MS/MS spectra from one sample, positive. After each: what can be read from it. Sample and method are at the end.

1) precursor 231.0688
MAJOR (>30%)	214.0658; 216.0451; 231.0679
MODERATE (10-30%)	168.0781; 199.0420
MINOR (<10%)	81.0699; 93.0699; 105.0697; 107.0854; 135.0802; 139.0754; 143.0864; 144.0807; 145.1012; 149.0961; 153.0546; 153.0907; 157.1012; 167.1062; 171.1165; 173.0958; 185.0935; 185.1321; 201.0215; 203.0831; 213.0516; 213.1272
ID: C10H15O4S+; most likely C10H14O4S as [M+H]+. No structure assigned. Retention time: 4.8 min.
Assigned peaks: m/z 231.0679 C10H15O4S+ (precursor); m/z 216.0451 C9H12O4S+•; m/z 214.0658 C10H14O3S+•; m/z 201.0215 C8H9O4S+ (C2H6 lost); m/z 199.0420 C9H11O3S+ (CH4O lost); m/z 168.0781 C9H12O3+•; m/z 153.0546 C8H9O3+ (C2H6OS lost); m/z 149.0961 C10H13O+ (H2O3S lost); m/z 107.0854 C8H11+; m/z 93.0699 C7H9+
Chance of each structure for C10H14O4S [M+H]+: 1,2,3-trimethoxy-5-methylsulfinylbenzene, COc1cc(S(C)=O)cc(OC)c1OC 0.14; COc1cc(OC)c([S+](C)[O-])cc1OC (in silico) 0.09; COc1cc([S+](C)[O-])c(C)c(O)c1OC (in silico) 0.03; other 0.74

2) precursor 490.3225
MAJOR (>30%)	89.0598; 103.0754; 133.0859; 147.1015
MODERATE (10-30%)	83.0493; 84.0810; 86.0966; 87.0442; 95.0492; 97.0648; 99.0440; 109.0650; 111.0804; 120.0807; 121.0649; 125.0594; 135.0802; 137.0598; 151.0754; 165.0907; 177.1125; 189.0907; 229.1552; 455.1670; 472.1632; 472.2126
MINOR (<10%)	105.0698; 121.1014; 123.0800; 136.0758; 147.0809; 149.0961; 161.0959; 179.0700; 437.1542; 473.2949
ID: C21H48NO11+; most likely C21H44O11 as [M+NH4]+. No structure assigned. Retention time: 4.7 min.
Assigned peaks: m/z 473.2949 C21H45O11+ (NH3 lost); m/z 189.0907 C12H13O2+; m/z 179.0700 C10H11O3+; m/z 177.1125 C8H17O4+; m/z 165.0907 C10H13O2+; m/z 161.0959 C11H13O+; m/z 151.0754 C9H11O2+; m/z 149.0961 C10H13O+; m/z 147.1015 C7H15O3+; m/z 147.0809 C10H11O+; m/z 137.0598 C8H9O2+; m/z 135.0802 C9H11O+; m/z 133.0859 C6H13O3+; m/z 125.0594 C7H9O2+; m/z 123.0800 C8H11O+; m/z 121.0649 C8H9O+; m/z 111.0804 C7H11O+; m/z 109.0650 C7H9O+; m/z 105.0698 C8H9+; m/z 103.0754 C5H11O2+; m/z 99.0440 C5H7O2+; m/z 97.0648 C6H9O+; m/z 95.0492 C6H7O+; m/z 89.0598 C4H9O2+; m/z 87.0442 C4H7O2+; m/z 83.0493 C5H7O+
Chance of each structure for C21H44O11 [M+NH4]+: COCCOCCOCCOCCOCCOCCOCCOCCOCCOCCO 0.47; other 0.53

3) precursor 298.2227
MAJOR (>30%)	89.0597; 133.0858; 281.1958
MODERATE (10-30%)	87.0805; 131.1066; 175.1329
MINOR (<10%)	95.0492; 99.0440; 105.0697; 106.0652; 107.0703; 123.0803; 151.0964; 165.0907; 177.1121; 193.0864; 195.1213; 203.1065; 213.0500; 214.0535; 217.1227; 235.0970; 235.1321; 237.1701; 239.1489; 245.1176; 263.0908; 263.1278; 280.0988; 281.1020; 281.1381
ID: C13H32NO6+; most likely C13H28O6 as [M+NH4]+. No structure assigned. Retention time: 4.9 min.
Assigned peaks: m/z 281.1958 C13H29O6+ (NH3 lost); m/z 239.1489 C10H23O6+ (C3H9N lost); m/z 133.0858 C6H13O3+; m/z 131.1066 C7H15O2+; m/z 89.0597 C4H9O2+; m/z 87.0805 C5H11O+
Chance of each structure for C13H28O6 [M+NH4]+: 2-[2-[2-[2-(2-propoxyethoxy)ethoxy]ethoxy]ethoxy]ethanol, CCCOCCOCCOCCOCCOCCO 0.46; other 0.54

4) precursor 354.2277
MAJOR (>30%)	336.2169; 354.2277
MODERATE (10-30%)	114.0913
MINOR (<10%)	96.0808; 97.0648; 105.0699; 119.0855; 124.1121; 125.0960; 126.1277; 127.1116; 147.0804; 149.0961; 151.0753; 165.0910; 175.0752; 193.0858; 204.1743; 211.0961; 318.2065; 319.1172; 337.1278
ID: C19H32NO5+; most likely C19H31NO5 as [M+H]+. No structure assigned. Retention time: 4.7 min.
Assigned peaks: m/z 354.2277 C19H32NO5+ (precursor); m/z 336.2169 C19H30NO4+ (H2O lost); m/z 318.2065 C19H28NO3+ (2 H2O lost); m/z 193.0858 C11H13O3+; m/z 175.0752 C11H11O2+; m/z 165.0910 C10H13O2+; m/z 149.0961 C10H13O+; m/z 147.0804 C10H11O+; m/z 127.1116 C8H15O+; m/z 126.1277 C8H16N+; m/z 125.0960 C8H13O+; m/z 124.1121 C8H14N+; m/z 114.0913 C6H12NO+; m/z 96.0808 C6H10N+

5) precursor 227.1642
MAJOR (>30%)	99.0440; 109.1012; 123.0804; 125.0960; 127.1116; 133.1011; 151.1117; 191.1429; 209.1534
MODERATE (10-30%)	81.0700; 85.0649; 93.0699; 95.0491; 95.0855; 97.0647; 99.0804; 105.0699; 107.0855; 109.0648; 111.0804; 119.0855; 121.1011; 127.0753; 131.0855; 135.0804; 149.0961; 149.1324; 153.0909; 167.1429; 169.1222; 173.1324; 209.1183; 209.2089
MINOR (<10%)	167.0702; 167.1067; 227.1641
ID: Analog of 7-methylidene-10-oxo-4-propan-2-ylundec-5-enoic acid (C=C(C=CC(CCC(=O)O)C(C)C)CCC(C)=O); mass difference -26.0157, -C2H2. 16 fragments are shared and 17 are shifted. Ion C13H23O3+, neutral C13H22O3. The formula is firmer than the structure. Retention time: 4.9 min.
Assigned peaks: m/z 227.1641 C13H23O3+ (precursor); m/z 209.1534 C13H21O2+ (H2O lost); m/z 191.1429 C13H19O+ (2 H2O lost); m/z 173.1324 C13H17+ (3 H2O lost); m/z 169.1222 C10H17O2+ (C3H6O lost); m/z 167.1429 C11H19O+ (C2H4O2 lost); m/z 153.0909 C9H13O2+ (C4H10O lost); m/z 151.1117 C10H15O+ (C3H8O2 lost); m/z 149.1324 C11H17+ (C2H6O3 lost); m/z 149.0961 C10H13O+ (C3H10O2 lost); m/z 133.1011 C10H13+ (C3H10O3 lost); m/z 131.0855 C10H11+ (C3H12O3 lost); m/z 127.1116 C8H15O+; m/z 127.0753 C7H11O2+; m/z 123.0804 C8H11O+; m/z 119.0855 C9H11+; m/z 111.0804 C7H11O+; m/z 109.1012 C8H13+; m/z 109.0648 C7H9O+; m/z 107.0855 C8H11+; m/z 105.0699 C8H9+; m/z 99.0440 C5H7O2+; m/z 97.0647 C6H9O+; m/z 95.0855 C7H11+; m/z 95.0491 C6H7O+; m/z 93.0699 C7H9+; m/z 85.0649 C5H9O+; m/z 81.0700 C6H9+

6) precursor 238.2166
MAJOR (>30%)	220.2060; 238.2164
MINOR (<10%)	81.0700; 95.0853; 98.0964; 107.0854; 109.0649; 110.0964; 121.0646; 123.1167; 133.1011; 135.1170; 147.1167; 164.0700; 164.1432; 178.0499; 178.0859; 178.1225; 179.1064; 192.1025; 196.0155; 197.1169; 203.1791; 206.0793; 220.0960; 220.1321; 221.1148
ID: C15H28NO+; most likely C15H27NO as [M+H]+. No structure assigned. Retention time: 4.9 min.
Assigned peaks: m/z 238.2164 C15H28NO+ (precursor); m/z 220.2060 C15H26N+ (H2O lost); m/z 123.1167 C9H15+; m/z 121.0646 C8H9O+; m/z 110.0964 C7H12N+; m/z 98.0964 C6H12N+; m/z 81.0700 C6H9+

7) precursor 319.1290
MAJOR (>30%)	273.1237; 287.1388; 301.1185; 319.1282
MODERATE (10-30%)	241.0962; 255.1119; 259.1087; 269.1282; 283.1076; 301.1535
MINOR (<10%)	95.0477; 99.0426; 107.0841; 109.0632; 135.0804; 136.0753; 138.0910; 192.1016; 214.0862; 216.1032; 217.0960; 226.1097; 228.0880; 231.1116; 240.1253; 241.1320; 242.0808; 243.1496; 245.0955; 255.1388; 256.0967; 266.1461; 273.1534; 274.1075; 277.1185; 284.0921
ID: Best ion formula, uncertain: C16H19N2O5+. Retention time: 4.8 min.
Assigned peaks: m/z 319.1282 C16H19N2O5+ (precursor); m/z 301.1185 C16H17N2O4+ (H2O lost); m/z 284.0921 C16H14NO4+ (H2O + NH3 lost); m/z 283.1076 C16H15N2O3+ (2 H2O lost); m/z 277.1185 C14H17N2O4+ (C2H2O lost); m/z 273.1237 C15H17N2O3+ (CH2O2 lost); m/z 256.0967 C15H14NO3+ (CH5NO2 lost); m/z 255.1119 C15H15N2O2+ (CH2O2 + H2O lost); m/z 241.0962 C14H13N2O2+ (C2H6O3 lost); m/z 214.0862 C13H12NO2+; m/z 192.1016 C11H14NO2+; m/z 138.0910 C8H12NO+; m/z 136.0753 C8H10NO+; m/z 135.0804 C9H11O+

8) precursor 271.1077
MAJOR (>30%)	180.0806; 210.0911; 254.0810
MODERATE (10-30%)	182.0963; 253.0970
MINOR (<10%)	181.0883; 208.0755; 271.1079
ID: 10,11-Dihydro-10,11-dihydroxycarbamazepine, C15H14N2O3, [M+H]+, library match (level 2). SMILES NC(=O)N1c2ccccc2C(O)C(O)c2ccccc21. Retention time: 4.9 min.
Assigned peaks: m/z 271.1079 C15H15N2O3+ (precursor); m/z 254.0810 C15H12NO3+ (NH3 lost); m/z 253.0970 C15H13N2O2+ (H2O lost); m/z 210.0911 C14H12NO+ (CH3NO2 lost); m/z 208.0755 C14H10NO+ (CH5NO2 lost); m/z 182.0963 C13H12N+ (C2H3NO3 lost); m/z 180.0806 C13H10N+ (C2H5NO3 lost)

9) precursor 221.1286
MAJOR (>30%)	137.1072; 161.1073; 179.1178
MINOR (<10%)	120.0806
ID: C12H17N2O2+; most likely C12H16N2O2 as [M+H]+. No structure assigned. Class: Benzene and substituted derivatives. Retention time: 4.8 min.
Assigned peaks: m/z 179.1178 C10H15N2O+ (C2H2O lost); m/z 161.1073 C10H13N2+ (C2H4O2 lost); m/z 137.1072 C8H13N2+ (C4H4O2 lost)
Chance of each structure for C12H16N2O2 [M+H]+: N-(2-acetamido-4,5-dimethylphenyl)acetamide, CC(=O)Nc1cc(C)c(C)cc1NC(C)=O 0.30; other 0.70

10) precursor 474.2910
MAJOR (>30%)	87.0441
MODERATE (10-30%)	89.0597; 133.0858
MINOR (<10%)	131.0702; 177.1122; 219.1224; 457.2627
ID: C20H44NO11+; most likely C20H40O11 as [M+NH4]+. No structure assigned. Class: Organooxygen compounds. Retention time: 4.8 min.
Assigned peaks: m/z 133.0858 C6H13O3+; m/z 89.0597 C4H9O2+; m/z 87.0441 C4H7O2+
Chance of each structure for C20H40O11 [M+NH4]+: CC(=O)OCCOCCOCCOCCOCCOCCOCCOCCOCCO (in silico) 0.23; other 0.77

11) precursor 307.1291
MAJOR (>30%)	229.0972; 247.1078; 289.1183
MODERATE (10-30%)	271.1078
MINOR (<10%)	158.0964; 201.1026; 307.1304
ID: C15H19N2O5+; most likely C15H18N2O5 as [M+H]+. No structure assigned. Retention time: 4.8 min.
Assigned peaks: m/z 307.1304 C15H19N2O5+ (precursor); m/z 289.1183 C15H17N2O4+ (H2O lost); m/z 271.1078 C15H15N2O3+ (2 H2O lost); m/z 247.1078 C13H15N2O3+ (C2H4O2 lost); m/z 229.0972 C13H13N2O2+ (C2H6O3 lost); m/z 201.1026 C12H13N2O+

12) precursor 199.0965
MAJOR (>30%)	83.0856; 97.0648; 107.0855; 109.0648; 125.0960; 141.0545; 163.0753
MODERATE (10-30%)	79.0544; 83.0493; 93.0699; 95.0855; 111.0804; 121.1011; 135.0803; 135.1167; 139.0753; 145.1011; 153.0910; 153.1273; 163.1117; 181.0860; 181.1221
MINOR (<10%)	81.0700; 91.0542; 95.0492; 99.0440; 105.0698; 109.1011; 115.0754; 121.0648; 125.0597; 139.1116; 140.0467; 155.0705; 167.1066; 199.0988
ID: Composition C10H15O4+; not identified further. Retention time: 4.8 min.
Assigned peaks: m/z 199.0988 C10H15O4+ (precursor); m/z 181.0860 C10H13O3+ (H2O lost); m/z 163.0753 C10H11O2+ (2 H2O lost); m/z 155.0705 C8H11O3+ (C2H4O lost); m/z 153.0910 C9H13O2+ (CH2O2 lost); m/z 141.0545 C7H9O3+ (C3H6O lost); m/z 139.0753 C8H11O2+ (C2H4O2 lost); m/z 135.0803 C9H11O+ (CH2O2 + H2O lost); m/z 125.0960 C8H13O+ (C2H2O3 lost); m/z 125.0597 C7H9O2+ (C3H6O2 lost); m/z 121.0648 C8H9O+ (C2H6O3 lost); m/z 115.0754 C6H11O2+ (C4H4O2 lost); m/z 111.0804 C7H11O+ (C3H4O3 lost); m/z 109.1011 C8H13+ (C2H2O4 lost); m/z 109.0648 C7H9O+ (C3H6O3 lost); m/z 107.0855 C8H11+ (C2H4O4 lost); m/z 99.0440 C5H7O2+; m/z 97.0648 C6H9O+; m/z 95.0855 C7H11+; m/z 95.0492 C6H7O+; m/z 93.0699 C7H9+; m/z 91.0542 C7H7+; m/z 83.0856 C6H11+; m/z 83.0493 C5H7O+; m/z 81.0700 C6H9+; m/z 79.0544 C6H7+

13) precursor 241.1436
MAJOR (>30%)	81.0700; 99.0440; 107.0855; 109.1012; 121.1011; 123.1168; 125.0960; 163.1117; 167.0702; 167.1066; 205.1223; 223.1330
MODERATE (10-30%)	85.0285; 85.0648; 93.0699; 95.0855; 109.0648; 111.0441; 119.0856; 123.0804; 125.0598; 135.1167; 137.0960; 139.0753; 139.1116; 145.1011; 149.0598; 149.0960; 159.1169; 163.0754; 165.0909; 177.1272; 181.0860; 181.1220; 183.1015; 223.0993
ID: C13H21O4+; most likely C13H20O4 as [M+H]+. No structure assigned. Retention time: 4.7 min.
Assigned peaks: m/z 223.1330 C13H19O3+ (H2O lost); m/z 205.1223 C13H17O2+ (2 H2O lost); m/z 183.1015 C10H15O3+ (C3H6O lost); m/z 181.1220 C11H17O2+ (C2H4O2 lost); m/z 181.0860 C10H13O3+ (C3H8O lost); m/z 177.1272 C12H17O+ (CH2O2 + H2O lost); m/z 167.1066 C10H15O2+ (C3H6O2 lost); m/z 167.0702 C9H11O3+ (C4H10O lost); m/z 165.0909 C10H13O2+ (C3H8O2 lost); m/z 163.1117 C11H15O+ (C2H6O3 lost); m/z 163.0754 C10H11O2+ (C3H10O2 lost); m/z 159.1169 C12H15+ (CH6O4 lost); m/z 149.0960 C10H13O+ (C3H8O3 lost); m/z 145.1011 C11H13+ (C2H8O4 lost); m/z 139.1116 C9H15O+; m/z 139.0753 C8H11O2+; m/z 137.0960 C9H13O+; m/z 135.1167 C10H15+; m/z 125.0960 C8H13O+; m/z 125.0598 C7H9O2+; m/z 123.1168 C9H15+; m/z 123.0804 C8H11O+; m/z 119.0856 C9H11+; m/z 111.0441 C6H7O2+; m/z 109.1012 C8H13+; m/z 109.0648 C7H9O+; m/z 107.0855 C8H11+; m/z 99.0440 C5H7O2+; m/z 95.0855 C7H11+; m/z 93.0699 C7H9+; m/z 85.0648 C5H9O+; m/z 85.0285 C4H5O2+; m/z 81.0700 C6H9+

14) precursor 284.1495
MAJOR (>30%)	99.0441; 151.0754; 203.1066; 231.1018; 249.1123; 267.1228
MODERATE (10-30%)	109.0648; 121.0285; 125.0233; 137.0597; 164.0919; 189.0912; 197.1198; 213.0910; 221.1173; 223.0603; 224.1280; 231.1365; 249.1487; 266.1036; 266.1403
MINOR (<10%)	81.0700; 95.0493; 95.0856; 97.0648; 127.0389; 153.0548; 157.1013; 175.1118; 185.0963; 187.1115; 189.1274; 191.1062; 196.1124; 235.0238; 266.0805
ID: Composition C14H22NO5+; not identified further. Retention time: 4.7 min.
Assigned peaks: m/z 267.1228 C14H19O5+ (NH3 lost); m/z 249.1123 C14H17O4+ (H2O + NH3 lost); m/z 231.1018 C14H15O3+ (2 H2O + NH3 lost); m/z 224.1280 C12H18NO3+ (C2H4O2 lost); m/z 221.1173 C13H17O3+ (CH5NO2 lost); m/z 213.0910 C14H13O2+ (H9NO3 lost); m/z 203.1066 C13H15O2+ (CH7NO3 lost); m/z 191.1062 C12H15O2+ (C2H7NO3 lost); m/z 189.1274 C13H17O+ (CH5NO4 lost); m/z 189.0912 C12H13O2+ (C2H9NO3 lost); m/z 187.1115 C13H15O+ (CH7NO4 lost); m/z 185.0963 C13H13O+ (CH9NO4 lost); m/z 175.1118 C12H15O+; m/z 164.0919 C6H14NO4+; m/z 157.1013 C12H13+; m/z 153.0548 C8H9O3+; m/z 151.0754 C9H11O2+; m/z 137.0597 C8H9O2+; m/z 127.0389 C6H7O3+; m/z 125.0233 C6H5O3+; m/z 121.0285 C7H5O2+; m/z 109.0648 C7H9O+; m/z 99.0441 C5H7O2+; m/z 97.0648 C6H9O+; m/z 95.0856 C7H11+; m/z 95.0493 C6H7O+; m/z 81.0700 C6H9+

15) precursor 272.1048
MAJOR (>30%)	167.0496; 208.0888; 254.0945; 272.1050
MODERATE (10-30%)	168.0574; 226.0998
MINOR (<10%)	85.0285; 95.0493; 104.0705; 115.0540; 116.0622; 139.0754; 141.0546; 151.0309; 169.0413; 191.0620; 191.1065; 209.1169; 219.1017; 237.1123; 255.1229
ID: C13H19ClNO3+; most likely C13H18ClNO3 as [M+H]+. No structure assigned. Class: Carboxylic acids and derivatives. Retention time: 4.8 min.
Assigned peaks: m/z 272.1050 C13H19ClNO3+ (precursor); m/z 254.0945 C13H17ClNO2+ (H2O lost); m/z 226.0998 C12H17ClNO+ (CH2O2 lost); m/z 208.0888 C12H15ClN+ (CH2O2 + H2O lost); m/z 191.1065 C12H15O2+ (CH4ClNO lost); m/z 168.0574 C9H11ClN+; m/z 167.0496 C9H10ClN+•; m/z 141.0546 C7H9O3+; m/z 85.0285 C4H5O2+
Chance of each structure for C13H18ClNO3 [M+H]+: CCC(NC(C)C(O)c1ccc(Cl)cc1)C(=O)O 0.47; CCC(NCC(O)c1ccc(Cl)c(C)c1)C(=O)O 0.03; other 0.50

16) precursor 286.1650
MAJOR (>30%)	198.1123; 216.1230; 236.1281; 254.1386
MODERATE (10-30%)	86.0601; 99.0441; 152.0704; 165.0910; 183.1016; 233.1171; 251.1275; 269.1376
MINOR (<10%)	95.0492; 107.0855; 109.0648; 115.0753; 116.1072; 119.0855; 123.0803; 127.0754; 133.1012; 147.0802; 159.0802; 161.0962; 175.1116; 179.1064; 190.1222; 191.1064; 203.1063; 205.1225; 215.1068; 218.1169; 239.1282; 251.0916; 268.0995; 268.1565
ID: Composition C14H24NO5+; not identified further. Retention time: 4.9 min.
Assigned peaks: m/z 269.1376 C14H21O5+ (NH3 lost); m/z 254.1386 C13H20NO4+ (CH4O lost); m/z 251.1275 C14H19O4+ (H2O + NH3 lost); m/z 239.1282 C13H19O4+ (CH5NO lost); m/z 236.1281 C13H18NO3+ (CH6O2 lost); m/z 233.1171 C14H17O3+ (2 H2O + NH3 lost); m/z 218.1169 C13H16NO2+ (CH8O3 lost); m/z 216.1230 C10H18NO4+ (C4H6O lost); m/z 215.1068 C14H15O2+ (H9NO3 lost); m/z 205.1225 C13H17O2+ (CH7NO3 lost); m/z 203.1063 C13H15O2+ (CH9NO3 lost); m/z 198.1123 C10H16NO3+ (C4H8O2 lost); m/z 191.1064 C12H15O2+ (C2H9NO3 lost); m/z 190.1222 C12H16NO+ (C2H8O4 lost); m/z 183.1016 C10H15O3+; m/z 179.1064 C11H15O2+; m/z 175.1116 C12H15O+; m/z 165.0910 C10H13O2+; m/z 161.0962 C11H13O+; m/z 159.0802 C11H11O+; m/z 152.0704 C8H10NO2+; m/z 147.0802 C10H11O+; m/z 133.1012 C10H13+; m/z 127.0754 C7H11O2+; m/z 123.0803 C8H11O+; m/z 119.0855 C9H11+; m/z 116.1072 C6H14NO+; m/z 115.0753 C6H11O2+; m/z 109.0648 C7H9O+; m/z 107.0855 C8H11+; m/z 99.0441 C5H7O2+; m/z 95.0492 C6H7O+; m/z 86.0601 C4H8NO+

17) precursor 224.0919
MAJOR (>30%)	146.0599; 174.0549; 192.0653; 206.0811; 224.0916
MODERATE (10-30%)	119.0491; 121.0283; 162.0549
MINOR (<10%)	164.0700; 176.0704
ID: C11H14NO4+; most likely C11H13NO4 as [M+H]+. No structure assigned. Retention time: 4.8 min.
Assigned peaks: m/z 224.0916 C11H14NO4+ (precursor); m/z 206.0811 C11H12NO3+ (H2O lost); m/z 192.0653 C10H10NO3+ (CH4O lost); m/z 176.0704 C10H10NO2+ (CH4O2 lost); m/z 174.0549 C10H8NO2+ (CH6O2 lost); m/z 162.0549 C9H8NO2+ (C2H6O2 lost); m/z 146.0599 C9H8NO+ (C2H6O3 lost); m/z 121.0283 C7H5O2+; m/z 119.0491 C8H7O+
Chance of each structure for C11H13NO4 [M+H]+: COC(=O)C1=CNC2OCC3(O)C=CC1C23 0.23; COC(=O)C(CO)N=Cc1ccc(O)cc1 0.09; COC(=O)C(CO)N=Cc1ccccc1O 0.05; other 0.63

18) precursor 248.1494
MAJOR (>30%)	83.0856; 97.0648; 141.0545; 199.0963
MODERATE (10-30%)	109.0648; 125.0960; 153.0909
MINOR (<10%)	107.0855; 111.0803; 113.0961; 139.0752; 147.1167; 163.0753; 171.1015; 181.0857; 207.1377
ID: C11H22NO5+; most likely C11H18O5 as [M+NH4]+. No structure assigned. Retention time: 4.7 min.
Assigned peaks: m/z 199.0963 C10H15O4+ (CH7NO lost); m/z 181.0857 C10H13O3+ (CH9NO2 lost); m/z 171.1015 C9H15O3+ (C2H7NO2 lost); m/z 163.0753 C10H11O2+ (CH11NO3 lost); m/z 153.0909 C9H13O2+ (C2H9NO3 lost); m/z 125.0960 C8H13O+; m/z 109.0648 C7H9O+; m/z 107.0855 C8H11+; m/z 97.0648 C6H9O+; m/z 83.0856 C6H11+

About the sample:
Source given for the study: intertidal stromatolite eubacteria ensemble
Instrument: Q Exactive
Setting: stromatolite barrage pool
Site: S10
Material: pool water (dissolved organic matter)
Method: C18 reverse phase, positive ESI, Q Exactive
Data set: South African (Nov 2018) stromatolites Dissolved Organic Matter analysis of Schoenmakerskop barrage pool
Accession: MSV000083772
